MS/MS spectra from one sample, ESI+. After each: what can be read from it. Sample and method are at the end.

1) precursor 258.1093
[86.095, 22] C5H12N+
[97.026, 9]
[98.982, 13]
[104.106, 56] C5H14NO+ choline
[124.998, 100] C2H6O4P+
[126.003, 4]
[166.062, 10] C5H13NO3P+ (*P(=O)([O-])OCC[N+](C)(C)C)
[184.072, 62] C5H15NO4P+ phosphocholine head group
[185.075, 4]
[258.106, 6] C8H21NO6P+ (precursor)
Result: Neutral formula C8H20NO6P ([M+H]+); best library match Glycero-3-phosphocholine, SMILES C[N+](C)(C)CCOP(=O)([O-])OCC(O)CO. Class: Glycerophospholipids. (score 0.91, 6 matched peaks). Retention 19 s.

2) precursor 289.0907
[81.033, 11] C5H5O+
[85.027, 5] C4H5O2+
[97.027, 14] C5H5O2+
[99.043, 15] C5H7O2+
[109.027, 61] C6H5O2+
[110.032, 3]
[127.037, 100] C6H7O3+
[128.042, 7]
[135.041, 4]
[145.049, 5] C6H9O4+
Result: Ion formula C12H17O8+; adduct and structure open. (p = 1.00). Retention 20 s.

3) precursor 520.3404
[86.097, 4]
[104.106, 24] C5H14NO+
[105.108, 4]
[124.999, 7] C2H6O4P+
[184.072, 100] C5H15NO4P+
[185.076, 3]
[258.110, 3]
[337.275, 5]
[502.325, 4]
[520.343, 15]
Result: LPC 18:2, C26H50NO7P, [M+H]+; lysophosphatidylcholine by its class-specific fragments. Retention 411 s.

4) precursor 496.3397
[104.105, 24] C5H14NO+
[124.998, 6] C2H6O4P+
[184.073, 100] C5H15NO4P+
[185.075, 7]
[313.273, 5]
[478.330, 4]
[493.278, 5]
[496.339, 11] C24H51NO7P+ (precursor)
Result: Fragments are those of a lysophosphatidylcholine. Mass fits LPC 16:0, C24H50NO7P, as [M+H]+. Retention 423 s.

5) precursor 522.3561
[86.095, 5] C5H12N+
[104.105, 26] C5H14NO+
[125.000, 6]
[184.072, 100] C5H15NO4P+
[185.075, 5]
[258.111, 5]
[339.288, 7]
[504.345, 6]
[522.353, 21] C26H53NO7P+ (precursor)
Result: Level 3: LPC 18:1 | C26H52NO7P | [M+H]+. The chain is known only by its carbons and double bonds. Retention 433 s.

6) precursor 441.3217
[81.068, 6] C6H9+
[83.084, 12] C6H11+
[95.084, 9]
[97.100, 12] C7H13+
[109.101, 9]
[121.099, 16]
[123.115, 9]
[135.115, 25] C10H15+
[149.132, 17]
[159.064, 100] C7H11O4+
[160.068, 10]
[163.145, 6]
[247.240, 20] C18H31+
[265.251, 36] C18H33O+
[266.252, 11]
[381.300, 54]
[382.307, 16]
[441.322, 8]
Result: Ion formula C25H45O6+; adduct and structure open. This ion alone may not settle the call. (p = 0.94). Retention 583 s.

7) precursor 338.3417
[83.085, 71] C6H11+
[95.084, 56] C7H11+
[97.063, 51] C6H9O+
[97.100, 83] C7H13+
[100.074, 55] C5H10NO+
[107.085, 57] C8H11+
[109.100, 49] C8H13+
[111.079, 48] C7H11O+
[111.116, 41] C8H15+
[114.090, 70] C6H12NO+
[121.100, 75] C9H13+
[128.105, 45] C7H14NO+
[135.115, 87] C10H15+
[139.110, 51] C9H15O+
[149.131, 65] C11H17+
[303.304, 51] C22H39+
[321.316, 45]
[338.342, 100] C22H44NO+ (precursor)
Result: Lipid FA 22:1 amide (C22H43NO, [M+H]+), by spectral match. Class: fatty acid amide. Retention 584 s.

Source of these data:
Source given for the study: food metagenome
Instrument: maXis
Preparation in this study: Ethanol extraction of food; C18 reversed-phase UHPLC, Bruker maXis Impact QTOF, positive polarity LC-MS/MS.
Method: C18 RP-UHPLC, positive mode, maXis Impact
Material: Hard_candy
Extract: ethanol
Study: GFOP - Food - Plate23 candy complex
MassIVE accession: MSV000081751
